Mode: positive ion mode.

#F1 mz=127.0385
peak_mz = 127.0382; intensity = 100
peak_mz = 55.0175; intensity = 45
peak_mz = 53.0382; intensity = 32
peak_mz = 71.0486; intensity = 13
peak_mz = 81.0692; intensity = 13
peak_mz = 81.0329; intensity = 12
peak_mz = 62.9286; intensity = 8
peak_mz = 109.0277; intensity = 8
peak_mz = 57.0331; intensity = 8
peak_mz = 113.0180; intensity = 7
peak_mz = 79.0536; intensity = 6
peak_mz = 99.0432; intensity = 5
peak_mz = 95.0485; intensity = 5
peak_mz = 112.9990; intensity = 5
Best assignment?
The ion is C6H7O3+. Retention 17.0 min.
Peaks: 53.0382 = C4H5+; 55.0175 = C3H3O+; 57.0331 = C3H5O+; 71.0486 = C4H7O+; 81.0329 = C5H5O+; 99.0432 = C5H7O2+; 109.0277 = C6H5O2+; 127.0382 = C6H7O3+ precursor

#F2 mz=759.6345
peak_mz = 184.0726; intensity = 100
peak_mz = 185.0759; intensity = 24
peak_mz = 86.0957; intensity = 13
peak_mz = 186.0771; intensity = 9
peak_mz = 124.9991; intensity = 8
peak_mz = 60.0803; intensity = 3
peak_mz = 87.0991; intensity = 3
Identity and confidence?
Fragments are those of a sphingomyelin. Mass fits SM 38:1;O2, C43H87N2O6P, as [M+H]+. Retention 17.0 min.
Peaks: 86.0957 = C5H12N+; 124.9991 = C2H6O4P+; 184.0726 = C5H15NO4P+

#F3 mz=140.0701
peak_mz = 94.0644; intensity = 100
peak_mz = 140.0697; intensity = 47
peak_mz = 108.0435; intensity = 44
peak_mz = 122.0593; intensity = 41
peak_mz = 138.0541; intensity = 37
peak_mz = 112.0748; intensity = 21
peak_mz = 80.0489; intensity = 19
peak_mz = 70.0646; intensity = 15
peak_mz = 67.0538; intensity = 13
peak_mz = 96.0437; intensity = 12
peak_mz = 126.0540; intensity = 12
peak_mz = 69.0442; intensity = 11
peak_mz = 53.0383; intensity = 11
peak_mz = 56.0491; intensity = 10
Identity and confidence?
The ion is C7H10NO2+. Retention 17.0 min.
Chance of each structure: deferiprone, Cc1c(O)c(=O)ccn1C as [M+H]+: 0.07; 5-(hydroxymethyl)-1-methylpyrrole-2-carbaldehyde, Cn1c(C=O)ccc1CO as [M+H]+: 0.06; 1,4-dimethylpyridin-1-ium-2,3-diol, Cc1cc[n+](C)c(O)c1O as [M+H]+: 0.03; other: 0.84
Peaks: 53.0383 = C4H5+; 56.0491 = C3H6N+; 67.0538 = C5H7+; 70.0646 = C4H8N+; 80.0489 = C5H6N+; 94.0644 = C6H8N+; 96.0437 = C5H6NO+; 108.0435 = C6H6NO+; 112.0748 = C6H10NO+; 122.0593 = C7H8NO+; 126.0540 = C6H8NO2+; 140.0697 = C7H10NO2+ precursor

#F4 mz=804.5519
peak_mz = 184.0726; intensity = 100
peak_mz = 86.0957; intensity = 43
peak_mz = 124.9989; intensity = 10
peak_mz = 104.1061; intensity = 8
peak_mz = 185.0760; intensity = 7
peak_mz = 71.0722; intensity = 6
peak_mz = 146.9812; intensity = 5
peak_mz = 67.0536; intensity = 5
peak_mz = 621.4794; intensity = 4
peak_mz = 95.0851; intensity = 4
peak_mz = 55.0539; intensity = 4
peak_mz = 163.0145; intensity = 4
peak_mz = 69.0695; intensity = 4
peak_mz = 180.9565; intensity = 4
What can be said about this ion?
Ion C46H79NO8P+, likely [M+H]+ of C46H78NO8P; structure open. Likely class: Glycerophospholipids. Retention 17.0 min.
Peaks: 55.0539 = C4H7+; 67.0536 = C5H7+; 86.0957 = C5H12N+; 95.0851 = C7H11+; 104.1061 = C5H14NO+; 124.9989 = C2H6O4P+; 163.0145 = C5H8O4P+; 184.0726 = C5H15NO4P+; 621.4794 = C34H70O7P+

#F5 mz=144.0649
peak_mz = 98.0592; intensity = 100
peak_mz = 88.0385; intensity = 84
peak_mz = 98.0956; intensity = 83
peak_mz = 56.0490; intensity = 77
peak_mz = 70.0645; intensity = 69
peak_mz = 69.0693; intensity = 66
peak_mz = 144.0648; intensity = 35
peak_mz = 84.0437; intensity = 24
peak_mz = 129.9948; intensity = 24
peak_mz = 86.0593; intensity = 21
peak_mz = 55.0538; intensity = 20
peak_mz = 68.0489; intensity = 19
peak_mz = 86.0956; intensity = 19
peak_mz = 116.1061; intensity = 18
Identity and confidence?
The ion is C6H10NO3+. Retention 17.0 min.
Peaks: 55.0538 = C4H7+; 56.0490 = C3H6N+; 68.0489 = C4H6N+; 69.0693 = C5H9+; 70.0645 = C4H8N+; 84.0437 = C4H6NO+; 86.0593 = C4H8NO+; 88.0385 = C3H6NO2+; 98.0592 = C5H8NO+; 144.0648 = C6H10NO3+ precursor

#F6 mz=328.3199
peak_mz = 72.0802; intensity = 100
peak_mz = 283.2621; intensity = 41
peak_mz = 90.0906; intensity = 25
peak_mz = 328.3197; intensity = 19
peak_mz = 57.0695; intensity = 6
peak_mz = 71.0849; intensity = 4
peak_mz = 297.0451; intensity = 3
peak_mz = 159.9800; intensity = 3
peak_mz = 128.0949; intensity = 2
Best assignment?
Ion C20H42NO2+, likely [M+H]+ of C20H41NO2; structure open. Retention 17.0 min.
Chance of each structure for C20H41NO2 [M+H]+: 2-(dimethylamino)ethyl hexadecanoate, CCCCCCCCCCCCCCCC(=O)OCCN(C)C: 0.16; 1-(dimethylamino)ethyl hexadecanoate, CCCCCCCCCCCCCCCC(=O)OC(C)N(C)C: 0.09; other: 0.75
Peaks: 57.0695 = C4H9+; 71.0849 = C5H11+; 72.0802 = C4H10N+; 90.0906 = C4H12NO+; 283.2621 = C18H35O2+; 328.3197 = C20H42NO2+ precursor

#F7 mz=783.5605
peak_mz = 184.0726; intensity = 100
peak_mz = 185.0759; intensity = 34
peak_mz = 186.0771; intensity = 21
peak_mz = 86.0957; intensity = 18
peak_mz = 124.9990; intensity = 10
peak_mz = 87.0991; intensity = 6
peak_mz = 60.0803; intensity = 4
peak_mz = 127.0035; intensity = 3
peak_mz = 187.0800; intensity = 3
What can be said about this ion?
Unassigned. Retention 17.0 min.

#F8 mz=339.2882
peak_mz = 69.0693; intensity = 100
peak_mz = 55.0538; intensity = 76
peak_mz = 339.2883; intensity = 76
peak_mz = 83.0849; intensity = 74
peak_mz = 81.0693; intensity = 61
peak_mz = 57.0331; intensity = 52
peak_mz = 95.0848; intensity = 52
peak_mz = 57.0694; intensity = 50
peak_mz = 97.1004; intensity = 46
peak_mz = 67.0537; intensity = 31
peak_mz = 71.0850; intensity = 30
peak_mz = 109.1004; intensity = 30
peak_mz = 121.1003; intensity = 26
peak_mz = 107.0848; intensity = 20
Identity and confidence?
The ion is C21H39O3+. Retention 17.0 min.
Peaks: 55.0538 = C4H7+; 57.0331 = C3H5O+; 57.0694 = C4H9+; 67.0537 = C5H7+; 69.0693 = C5H9+; 71.0850 = C5H11+; 81.0693 = C6H9+; 83.0849 = C6H11+; 95.0848 = C7H11+; 97.1004 = C7H13+; 107.0848 = C8H11+; 109.1004 = C8H13+; 121.1003 = C9H13+; 339.2883 = C21H39O3+ precursor

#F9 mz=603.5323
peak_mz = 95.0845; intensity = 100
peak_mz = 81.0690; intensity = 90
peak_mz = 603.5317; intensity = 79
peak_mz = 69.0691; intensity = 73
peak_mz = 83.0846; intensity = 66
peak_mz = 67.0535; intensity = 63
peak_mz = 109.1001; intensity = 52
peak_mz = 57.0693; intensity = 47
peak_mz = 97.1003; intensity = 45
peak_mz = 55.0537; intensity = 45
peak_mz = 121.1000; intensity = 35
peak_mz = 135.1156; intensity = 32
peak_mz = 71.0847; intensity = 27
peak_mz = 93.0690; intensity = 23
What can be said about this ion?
Ion C39H71O4+, likely [M+H-H2O]+ of C39H72O5; structure open. Retention 17.1 min.
Peaks: 55.0537 = C4H7+; 57.0693 = C4H9+; 67.0535 = C5H7+; 69.0691 = C5H9+; 71.0847 = C5H11+; 81.0690 = C6H9+; 83.0846 = C6H11+; 93.0690 = C7H9+; 95.0845 = C7H11+; 97.1003 = C7H13+; 109.1001 = C8H13+; 121.1000 = C9H13+; 135.1156 = C10H15+; 603.5317 = C39H71O4+ precursor

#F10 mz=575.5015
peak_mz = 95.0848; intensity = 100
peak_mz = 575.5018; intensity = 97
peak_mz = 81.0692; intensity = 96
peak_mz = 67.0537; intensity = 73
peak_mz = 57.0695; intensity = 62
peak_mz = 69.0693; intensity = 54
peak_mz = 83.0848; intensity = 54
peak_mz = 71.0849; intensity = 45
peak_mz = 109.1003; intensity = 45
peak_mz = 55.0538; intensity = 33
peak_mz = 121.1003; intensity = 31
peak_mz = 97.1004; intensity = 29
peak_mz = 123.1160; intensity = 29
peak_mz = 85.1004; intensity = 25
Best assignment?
Ion C37H67O4+, likely [M+H-H2O]+ of C37H68O5; structure open. Retention 17.1 min.
Peaks: 55.0538 = C4H7+; 57.0695 = C4H9+; 67.0537 = C5H7+; 69.0693 = C5H9+; 71.0849 = C5H11+; 81.0692 = C6H9+; 83.0848 = C6H11+; 85.1004 = C6H13+; 95.0848 = C7H11+; 97.1004 = C7H13+; 109.1003 = C8H13+; 121.1003 = C9H13+; 123.1160 = C9H15+; 575.5018 = C37H67O4+ precursor

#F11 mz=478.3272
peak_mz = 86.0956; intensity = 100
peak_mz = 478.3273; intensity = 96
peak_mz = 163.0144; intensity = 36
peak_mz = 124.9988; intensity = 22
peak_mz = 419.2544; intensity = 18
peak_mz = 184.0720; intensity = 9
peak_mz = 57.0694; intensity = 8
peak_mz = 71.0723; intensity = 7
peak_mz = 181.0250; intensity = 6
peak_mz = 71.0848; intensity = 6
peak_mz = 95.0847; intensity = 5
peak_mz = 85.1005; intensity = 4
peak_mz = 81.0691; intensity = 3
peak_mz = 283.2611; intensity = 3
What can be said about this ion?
[M+H-H2O]+ of LPC 16:0, C24H50NO7P. Retention 17.1 min.
Peaks: 57.0694 = C4H9+; 71.0848 = C5H11+; 85.1005 = C6H13+; 86.0956 = C5H12N+; 95.0847 = C7H11+; 124.9988 = C2H6O4P+; 163.0144 = C5H8O4P+; 181.0250 = C5H10O5P+; 184.0720 = C5H15NO4P+; 478.3273 = C24H49NO6P+ precursor

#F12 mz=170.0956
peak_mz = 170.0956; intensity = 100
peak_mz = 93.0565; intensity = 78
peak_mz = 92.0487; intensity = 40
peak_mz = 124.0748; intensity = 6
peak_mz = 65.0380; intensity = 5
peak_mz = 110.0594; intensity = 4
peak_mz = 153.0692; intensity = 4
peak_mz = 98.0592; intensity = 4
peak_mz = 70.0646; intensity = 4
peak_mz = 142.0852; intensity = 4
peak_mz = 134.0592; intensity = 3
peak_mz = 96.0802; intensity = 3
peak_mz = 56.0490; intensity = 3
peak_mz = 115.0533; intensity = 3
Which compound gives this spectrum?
The ion is C12H12N+. Likely class: Benzene and substituted derivatives. Retention 17.1 min.
Peaks: 65.0380 = C5H5+; 70.0646 = C4H8N+; 92.0487 = C6H6N+; 93.0565 = C6H7N+•; 153.0692 = C12H9+; 170.0956 = C12H12N+ precursor

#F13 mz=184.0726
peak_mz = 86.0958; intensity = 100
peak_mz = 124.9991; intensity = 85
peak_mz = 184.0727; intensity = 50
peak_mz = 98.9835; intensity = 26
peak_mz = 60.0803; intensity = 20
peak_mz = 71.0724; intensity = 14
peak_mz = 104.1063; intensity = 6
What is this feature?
The ion is C5H15NO4P+. May be an in-source fragment. Retention 17.1 min.
Peaks: 60.0803 = C3H10N+; 86.0958 = C5H12N+; 98.9835 = H4O4P+; 104.1063 = C5H14NO+; 124.9991 = C2H6O4P+; 184.0727 = C5H15NO4P+ precursor

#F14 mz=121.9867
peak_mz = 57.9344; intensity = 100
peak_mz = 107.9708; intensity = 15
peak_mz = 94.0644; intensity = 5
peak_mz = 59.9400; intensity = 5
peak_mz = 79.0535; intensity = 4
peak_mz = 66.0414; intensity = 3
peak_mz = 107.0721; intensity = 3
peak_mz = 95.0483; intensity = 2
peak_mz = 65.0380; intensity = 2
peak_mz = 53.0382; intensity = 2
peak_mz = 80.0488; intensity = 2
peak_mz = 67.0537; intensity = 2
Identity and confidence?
No confident match or formula. Retention 17.1 min.

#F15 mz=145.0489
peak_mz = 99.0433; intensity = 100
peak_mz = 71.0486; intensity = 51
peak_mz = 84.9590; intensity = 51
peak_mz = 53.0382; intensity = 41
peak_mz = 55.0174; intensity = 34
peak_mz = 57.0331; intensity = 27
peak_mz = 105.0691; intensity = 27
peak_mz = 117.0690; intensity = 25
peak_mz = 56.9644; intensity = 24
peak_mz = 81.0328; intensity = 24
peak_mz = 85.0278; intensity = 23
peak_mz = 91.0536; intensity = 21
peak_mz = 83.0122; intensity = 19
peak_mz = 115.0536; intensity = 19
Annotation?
The ion is C6H9O4+. Retention 17.1 min.
Peaks: 53.0382 = C4H5+; 55.0174 = C3H3O+; 57.0331 = C3H5O+; 71.0486 = C4H7O+; 81.0328 = C5H5O+; 83.0122 = C4H3O2+; 85.0278 = C4H5O2+; 99.0433 = C5H7O2+

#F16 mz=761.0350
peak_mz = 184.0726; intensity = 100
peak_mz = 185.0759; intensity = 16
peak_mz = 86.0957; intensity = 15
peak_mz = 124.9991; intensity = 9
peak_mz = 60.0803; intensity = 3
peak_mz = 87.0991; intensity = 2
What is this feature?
Unknown. Retention 17.1 min.

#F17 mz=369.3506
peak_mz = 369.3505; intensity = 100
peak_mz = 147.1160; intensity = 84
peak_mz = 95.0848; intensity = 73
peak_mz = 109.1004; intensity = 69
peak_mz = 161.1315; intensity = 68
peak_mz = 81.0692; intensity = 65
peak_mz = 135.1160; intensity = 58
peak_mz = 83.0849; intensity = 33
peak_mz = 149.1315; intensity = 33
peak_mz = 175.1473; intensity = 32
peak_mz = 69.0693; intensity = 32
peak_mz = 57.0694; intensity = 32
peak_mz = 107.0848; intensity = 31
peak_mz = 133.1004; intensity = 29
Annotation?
The ion is C27H45+. Likely class: Steroids and steroid derivatives. Retention 17.1 min.
Peaks: 57.0694 = C4H9+; 69.0693 = C5H9+; 81.0692 = C6H9+; 83.0849 = C6H11+; 95.0848 = C7H11+; 107.0848 = C8H11+; 109.1004 = C8H13+; 133.1004 = C10H13+; 135.1160 = C10H15+; 147.1160 = C11H15+; 149.1315 = C11H17+; 161.1315 = C12H17+; 175.1473 = C13H19+; 369.3505 = C27H45+ precursor

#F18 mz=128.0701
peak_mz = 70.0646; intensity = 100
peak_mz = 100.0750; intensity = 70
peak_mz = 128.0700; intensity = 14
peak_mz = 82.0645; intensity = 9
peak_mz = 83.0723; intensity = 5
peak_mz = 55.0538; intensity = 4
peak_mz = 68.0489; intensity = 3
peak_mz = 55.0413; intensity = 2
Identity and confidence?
The ion is C6H10NO2+. Retention 17.1 min.
Peaks: 70.0646 = C4H8N+; 82.0645 = C5H8N+; 100.0750 = C5H10NO+; 128.0700 = C6H10NO2+ precursor

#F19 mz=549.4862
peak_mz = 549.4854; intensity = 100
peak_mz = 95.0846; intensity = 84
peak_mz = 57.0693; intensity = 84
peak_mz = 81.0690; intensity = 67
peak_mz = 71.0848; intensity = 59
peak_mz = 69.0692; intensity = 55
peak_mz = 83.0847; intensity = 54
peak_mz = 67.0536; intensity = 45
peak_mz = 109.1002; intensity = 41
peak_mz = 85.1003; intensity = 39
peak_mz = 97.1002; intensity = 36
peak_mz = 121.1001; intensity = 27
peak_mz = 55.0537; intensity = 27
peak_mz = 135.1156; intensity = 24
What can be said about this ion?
Ion C35H65O4+, likely [M+H-H2O]+ of C35H66O5; structure open. Likely class: Glycerolipids. Retention 17.1 min.
Peaks: 55.0537 = C4H7+; 57.0693 = C4H9+; 67.0536 = C5H7+; 69.0692 = C5H9+; 71.0848 = C5H11+; 81.0690 = C6H9+; 83.0847 = C6H11+; 85.1003 = C6H13+; 95.0846 = C7H11+; 97.1002 = C7H13+; 109.1002 = C8H13+; 121.1001 = C9H13+; 135.1156 = C10H15+; 549.4854 = C35H65O4+ precursor

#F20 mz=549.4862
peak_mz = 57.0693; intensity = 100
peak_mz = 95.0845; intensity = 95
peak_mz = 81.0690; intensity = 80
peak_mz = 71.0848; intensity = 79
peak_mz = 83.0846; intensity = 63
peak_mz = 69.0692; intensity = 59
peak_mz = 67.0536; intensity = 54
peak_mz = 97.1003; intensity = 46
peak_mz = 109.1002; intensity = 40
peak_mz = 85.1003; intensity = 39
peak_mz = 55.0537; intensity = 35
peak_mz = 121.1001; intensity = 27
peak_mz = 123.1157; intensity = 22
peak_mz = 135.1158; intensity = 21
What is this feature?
Ion C35H65O4+, likely [M+H-H2O]+ of C35H66O5; structure open. Retention 17.1 min.
Peaks: 55.0537 = C4H7+; 57.0693 = C4H9+; 67.0536 = C5H7+; 69.0692 = C5H9+; 71.0848 = C5H11+; 81.0690 = C6H9+; 83.0846 = C6H11+; 85.1003 = C6H13+; 95.0845 = C7H11+; 97.1003 = C7H13+; 109.1002 = C8H13+; 121.1001 = C9H13+; 123.1157 = C9H15+; 135.1158 = C10H15+

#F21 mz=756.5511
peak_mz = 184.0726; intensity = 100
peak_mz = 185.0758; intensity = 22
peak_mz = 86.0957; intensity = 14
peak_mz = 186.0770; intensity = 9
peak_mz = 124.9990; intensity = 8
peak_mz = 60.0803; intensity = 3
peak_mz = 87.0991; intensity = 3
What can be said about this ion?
Level 3: PC 34:3 | C42H78NO8P | [M+H]+. Only the total of carbons and double bonds is known. Retention 17.1 min.
Peaks: 86.0957 = C5H12N+; 124.9990 = C2H6O4P+; 184.0726 = C5H15NO4P+

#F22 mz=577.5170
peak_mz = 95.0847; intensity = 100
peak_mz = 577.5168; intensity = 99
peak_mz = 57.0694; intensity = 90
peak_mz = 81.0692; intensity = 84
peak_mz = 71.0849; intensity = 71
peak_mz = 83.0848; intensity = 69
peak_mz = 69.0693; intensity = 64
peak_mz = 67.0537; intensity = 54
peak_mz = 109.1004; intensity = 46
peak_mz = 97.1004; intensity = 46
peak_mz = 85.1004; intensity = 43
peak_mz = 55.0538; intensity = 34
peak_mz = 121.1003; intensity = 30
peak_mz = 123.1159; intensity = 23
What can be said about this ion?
Ion formula probably C37H69O4+. Retention 17.1 min.
Peaks: 55.0538 = C4H7+; 57.0694 = C4H9+; 67.0537 = C5H7+; 69.0693 = C5H9+; 71.0849 = C5H11+; 81.0692 = C6H9+; 83.0848 = C6H11+; 85.1004 = C6H13+; 95.0847 = C7H11+; 97.1004 = C7H13+; 109.1004 = C8H13+; 121.1003 = C9H13+; 123.1159 = C9H15+; 577.5168 = C37H69O4+ precursor

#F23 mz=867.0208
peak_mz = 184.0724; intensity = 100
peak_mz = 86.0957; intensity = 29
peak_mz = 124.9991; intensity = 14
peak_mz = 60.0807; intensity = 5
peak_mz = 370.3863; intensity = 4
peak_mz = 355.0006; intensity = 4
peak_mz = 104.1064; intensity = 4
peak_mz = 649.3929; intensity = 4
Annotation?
Unknown. Retention 17.2 min.

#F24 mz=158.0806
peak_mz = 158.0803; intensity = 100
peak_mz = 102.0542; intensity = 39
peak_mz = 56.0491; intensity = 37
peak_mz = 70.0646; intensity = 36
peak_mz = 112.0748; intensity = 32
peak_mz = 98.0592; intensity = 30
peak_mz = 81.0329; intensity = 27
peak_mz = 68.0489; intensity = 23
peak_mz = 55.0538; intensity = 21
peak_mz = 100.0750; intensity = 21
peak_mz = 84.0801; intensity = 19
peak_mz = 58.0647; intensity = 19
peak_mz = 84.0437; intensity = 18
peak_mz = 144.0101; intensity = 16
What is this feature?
The ion is C7H12NO3+. Retention 17.2 min.
Peaks: 55.0538 = C4H7+; 56.0491 = C3H6N+; 58.0647 = C3H8N+; 68.0489 = C4H6N+; 70.0646 = C4H8N+; 81.0329 = C5H5O+; 84.0437 = C4H6NO+; 84.0801 = C5H10N+; 98.0592 = C5H8NO+; 100.0750 = C5H10NO+; 102.0542 = C4H8NO2+; 112.0748 = C6H10NO+; 158.0803 = C7H12NO3+ precursor

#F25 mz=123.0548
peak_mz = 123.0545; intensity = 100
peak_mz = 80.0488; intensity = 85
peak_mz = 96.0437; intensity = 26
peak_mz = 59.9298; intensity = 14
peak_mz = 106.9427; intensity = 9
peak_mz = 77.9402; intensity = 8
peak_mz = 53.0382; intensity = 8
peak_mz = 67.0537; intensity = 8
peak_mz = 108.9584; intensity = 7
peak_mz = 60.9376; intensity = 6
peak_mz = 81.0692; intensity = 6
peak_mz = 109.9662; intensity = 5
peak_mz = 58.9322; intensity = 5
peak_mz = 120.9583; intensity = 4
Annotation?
Nicotinamide, NC(=O)c1cccnc1; C6H6N2O, [M+H]+. No standard was run. Retention 17.2 min.
Chance of each structure for C6H6N2O [M+H]+: Nicotinamide, NC(=O)c1cccnc1: 0.96; other: 0.04
Peaks: 53.0382 = C4H5+; 67.0537 = C5H7+; 80.0488 = C5H6N+; 96.0437 = C5H6NO+; 123.0545 = C6H7N2O+ precursor

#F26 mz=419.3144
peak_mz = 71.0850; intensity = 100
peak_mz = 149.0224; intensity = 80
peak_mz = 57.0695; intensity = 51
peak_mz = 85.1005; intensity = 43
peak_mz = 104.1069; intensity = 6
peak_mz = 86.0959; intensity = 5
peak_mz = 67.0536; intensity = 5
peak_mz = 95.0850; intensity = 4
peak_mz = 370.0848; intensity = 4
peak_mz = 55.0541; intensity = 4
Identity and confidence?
C26H43O4+ fits the precursor and fragments; [M+H]+ of C26H42O4. Structure not assigned. Retention 17.2 min.
Peaks: 57.0695 = C4H9+; 67.0536 = C5H7+; 71.0850 = C5H11+; 85.1005 = C6H13+; 95.0850 = C7H11+; 149.0224 = C8H5O3+

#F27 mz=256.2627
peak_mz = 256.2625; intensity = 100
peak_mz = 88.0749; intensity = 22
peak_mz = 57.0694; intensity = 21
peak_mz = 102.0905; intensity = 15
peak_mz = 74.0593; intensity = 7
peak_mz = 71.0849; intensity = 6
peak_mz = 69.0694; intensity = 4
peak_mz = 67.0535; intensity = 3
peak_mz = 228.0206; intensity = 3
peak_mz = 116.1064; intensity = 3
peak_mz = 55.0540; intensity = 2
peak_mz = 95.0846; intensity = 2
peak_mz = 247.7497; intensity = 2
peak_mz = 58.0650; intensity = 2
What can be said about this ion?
C16H33NO, seen as [M+H]+. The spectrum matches Palmitamide, O=C(N)CCCCCCCCCCCCCCC (MSI level 2). Lipid shorthand: FA 16:0 amide. Chain isomers are possible. Retention 17.2 min.
Peaks: 55.0540 = C4H7+; 57.0694 = C4H9+; 67.0535 = C5H7+; 69.0694 = C5H9+; 71.0849 = C5H11+; 74.0593 = C3H8NO+; 88.0749 = C4H10NO+; 95.0846 = C7H11+; 102.0905 = C5H12NO+; 116.1064 = C6H14NO+; 256.2625 = C16H34NO+ precursor

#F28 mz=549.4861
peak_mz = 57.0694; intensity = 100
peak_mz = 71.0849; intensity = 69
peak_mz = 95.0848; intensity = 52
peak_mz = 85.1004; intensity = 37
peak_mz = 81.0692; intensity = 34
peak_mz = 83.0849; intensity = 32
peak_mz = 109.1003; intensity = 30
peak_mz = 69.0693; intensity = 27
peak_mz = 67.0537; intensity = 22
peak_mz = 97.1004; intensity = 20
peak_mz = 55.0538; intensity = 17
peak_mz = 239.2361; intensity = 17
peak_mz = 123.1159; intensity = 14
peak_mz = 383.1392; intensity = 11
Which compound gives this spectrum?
The ion is C35H65O4+. Retention 17.2 min.
Peaks: 55.0538 = C4H7+; 57.0694 = C4H9+; 67.0537 = C5H7+; 69.0693 = C5H9+; 71.0849 = C5H11+; 81.0692 = C6H9+; 83.0849 = C6H11+; 85.1004 = C6H13+; 95.0848 = C7H11+; 97.1004 = C7H13+; 109.1003 = C8H13+; 123.1159 = C9H15+; 239.2361 = C16H31O+

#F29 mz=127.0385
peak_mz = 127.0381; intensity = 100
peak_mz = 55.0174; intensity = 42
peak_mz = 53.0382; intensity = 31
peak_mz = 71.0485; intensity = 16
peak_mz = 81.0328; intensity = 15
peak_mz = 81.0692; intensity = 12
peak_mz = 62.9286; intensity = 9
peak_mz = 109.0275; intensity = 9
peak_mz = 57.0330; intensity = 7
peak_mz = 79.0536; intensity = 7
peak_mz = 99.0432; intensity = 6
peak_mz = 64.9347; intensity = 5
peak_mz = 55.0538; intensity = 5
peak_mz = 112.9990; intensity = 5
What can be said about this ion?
The ion is C6H7O3+. Retention 17.2 min.
Peaks: 53.0382 = C4H5+; 55.0174 = C3H3O+; 55.0538 = C4H7+; 57.0330 = C3H5O+; 71.0485 = C4H7O+; 81.0328 = C5H5O+; 99.0432 = C5H7O2+; 109.0275 = C6H5O2+; 127.0381 = C6H7O3+ precursor

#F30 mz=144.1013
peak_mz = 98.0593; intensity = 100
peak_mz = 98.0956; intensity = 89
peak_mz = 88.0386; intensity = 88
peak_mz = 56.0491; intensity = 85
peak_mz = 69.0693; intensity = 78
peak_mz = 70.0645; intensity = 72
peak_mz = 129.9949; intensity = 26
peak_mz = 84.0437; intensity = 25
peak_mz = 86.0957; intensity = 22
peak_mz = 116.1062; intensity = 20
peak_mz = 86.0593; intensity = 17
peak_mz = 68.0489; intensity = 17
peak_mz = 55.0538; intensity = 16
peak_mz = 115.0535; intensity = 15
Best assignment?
The ion is C7H14NO2+. Retention 17.2 min.
Peaks: 55.0538 = C4H7+; 56.0491 = C3H6N+; 68.0489 = C4H6N+; 69.0693 = C5H9+; 70.0645 = C4H8N+; 84.0437 = C4H6NO+; 86.0593 = C4H8NO+; 86.0957 = C5H12N+; 88.0386 = C3H6NO2+; 98.0593 = C5H8NO+; 98.0956 = C6H12N+; 116.1062 = C6H14NO+

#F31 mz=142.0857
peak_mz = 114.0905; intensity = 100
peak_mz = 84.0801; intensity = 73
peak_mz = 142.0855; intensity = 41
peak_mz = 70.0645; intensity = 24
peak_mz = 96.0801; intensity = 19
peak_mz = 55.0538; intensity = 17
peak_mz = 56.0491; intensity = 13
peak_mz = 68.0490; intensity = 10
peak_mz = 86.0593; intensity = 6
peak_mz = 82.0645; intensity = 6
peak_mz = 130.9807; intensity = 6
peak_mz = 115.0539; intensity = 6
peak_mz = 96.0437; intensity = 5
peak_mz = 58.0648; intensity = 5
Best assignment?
The ion is C7H12NO2+. Retention 17.2 min.
Peaks: 55.0538 = C4H7+; 56.0491 = C3H6N+; 58.0648 = C3H8N+; 68.0490 = C4H6N+; 70.0645 = C4H8N+; 82.0645 = C5H8N+; 84.0801 = C5H10N+; 86.0593 = C4H8NO+; 96.0437 = C5H6NO+; 96.0801 = C6H10N+; 114.0905 = C6H12NO+; 142.0855 = C7H12NO2+ precursor

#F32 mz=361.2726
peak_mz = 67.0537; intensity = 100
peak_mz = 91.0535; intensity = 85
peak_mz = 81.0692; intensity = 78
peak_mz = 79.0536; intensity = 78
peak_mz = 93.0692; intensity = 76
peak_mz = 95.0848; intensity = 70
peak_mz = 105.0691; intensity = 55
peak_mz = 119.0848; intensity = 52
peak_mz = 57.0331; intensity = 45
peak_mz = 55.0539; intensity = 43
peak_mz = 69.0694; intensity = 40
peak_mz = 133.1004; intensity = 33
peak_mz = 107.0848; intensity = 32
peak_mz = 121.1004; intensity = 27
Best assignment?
The ion is C23H37O3+. Retention 17.2 min.
Peaks: 55.0539 = C4H7+; 57.0331 = C3H5O+; 67.0537 = C5H7+; 69.0694 = C5H9+; 79.0536 = C6H7+; 81.0692 = C6H9+; 91.0535 = C7H7+; 93.0692 = C7H9+; 95.0848 = C7H11+; 105.0691 = C8H9+; 107.0848 = C8H11+; 119.0848 = C9H11+; 121.1004 = C9H13+; 133.1004 = C10H13+

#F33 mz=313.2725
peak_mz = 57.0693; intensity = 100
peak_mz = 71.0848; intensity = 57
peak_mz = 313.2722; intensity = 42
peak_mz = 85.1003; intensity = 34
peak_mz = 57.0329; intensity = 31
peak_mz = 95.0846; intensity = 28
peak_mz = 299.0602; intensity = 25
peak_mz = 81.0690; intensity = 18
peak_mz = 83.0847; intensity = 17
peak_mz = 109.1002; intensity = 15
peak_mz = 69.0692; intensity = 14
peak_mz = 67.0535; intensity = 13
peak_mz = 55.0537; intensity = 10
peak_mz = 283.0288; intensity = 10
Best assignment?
[M+H-H2O]+ of MG 16:0, C19H38O4. Retention 17.2 min.
Peaks: 55.0537 = C4H7+; 57.0329 = C3H5O+; 57.0693 = C4H9+; 67.0535 = C5H7+; 69.0692 = C5H9+; 71.0848 = C5H11+; 81.0690 = C6H9+; 83.0847 = C6H11+; 85.1003 = C6H13+; 95.0846 = C7H11+; 109.1002 = C8H13+; 313.2722 = C19H37O3+ precursor

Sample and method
Organism: Homo sapiens
Instrument: Orbitrap Fusion Lumos
Group: suite 3 material C
Method: C18 HSS T3, positive mode
Material: plasma (NIST RM 8231 suite)
Extract: cold ethanol protein precipitation
Title: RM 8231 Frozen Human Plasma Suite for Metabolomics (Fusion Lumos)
